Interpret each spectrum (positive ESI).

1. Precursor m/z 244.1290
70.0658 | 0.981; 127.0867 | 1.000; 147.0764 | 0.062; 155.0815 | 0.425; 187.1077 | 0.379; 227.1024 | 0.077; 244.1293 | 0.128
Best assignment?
Ion formula C10H18N3O4+; adduct and structure open. Class: Polypeptides. (p = 1.00). Eluted at 5.2 min. CE 35.
Fragment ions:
  244.1293: C10H18N3O4+ (precursor)
  227.1024: C10H15N2O4+ (loss of NH3)
  187.1077: C8H15N2O3+ (loss of C2H3NO)
  155.0815: C7H11N2O2+ (loss of C3H7NO2)
  147.0764: C5H11N2O3+ (loss of C5H7NO)
  127.0867: C6H11N2O+ (loss of C4H7NO3)
  70.0658: C4H8N+ (loss of C6H10N2O4)

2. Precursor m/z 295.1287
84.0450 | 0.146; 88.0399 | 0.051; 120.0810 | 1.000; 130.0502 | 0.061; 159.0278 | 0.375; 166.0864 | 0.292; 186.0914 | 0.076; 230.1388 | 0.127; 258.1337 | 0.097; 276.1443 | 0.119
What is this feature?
[M+H]+ of C14H18N2O5: Glutamylphenylalanine, NC(CCC(=O)NC(Cc1ccccc1)C(=O)O)C(=O)O. Class: Carboxylic acids and derivatives. (p = 1.00). Eluted at 5.2 min. CE 35.
Fragment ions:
  186.0914: C12H12NO+ (loss of C2H7NO4)
  166.0864: C9H12NO2+ (loss of C5H7NO3)
  130.0502: C5H8NO3+ (loss of C9H11NO2)
  120.0810: C8H10N+ phenylalanine immonium
  88.0399: C3H6NO2+
  84.0450: C4H6NO+
Possible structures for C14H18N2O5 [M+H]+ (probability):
  Glutamylphenylalanine, NC(CCC(=O)NC(Cc1ccccc1)C(=O)O)C(=O)O (1.00)
  none of these (0.00)

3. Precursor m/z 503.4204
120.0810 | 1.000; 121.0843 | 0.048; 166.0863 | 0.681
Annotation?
C31H55N2O3+; most likely C31H51NO3 as [M+NH4]+. No structure assigned. Class: Carboxylic acids and derivatives. (p = 0.93). Eluted at 5.3 min. CE 35.
Fragment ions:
  166.0863: C9H12NO2+
  120.0810: C8H10N+

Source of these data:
Sample origin: Bacteroides thetaiotaomicron
Instrument: Thermo Q-Exactive HF
Study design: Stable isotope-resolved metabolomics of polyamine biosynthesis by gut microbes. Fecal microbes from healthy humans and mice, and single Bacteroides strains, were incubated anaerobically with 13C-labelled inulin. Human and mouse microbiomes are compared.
Sample metadata: treatment: 13C-labelled inulin tracer; method: HILIC-HRMS; time: 24 h; material: microbial cells; strain: ATCC 29148
Project: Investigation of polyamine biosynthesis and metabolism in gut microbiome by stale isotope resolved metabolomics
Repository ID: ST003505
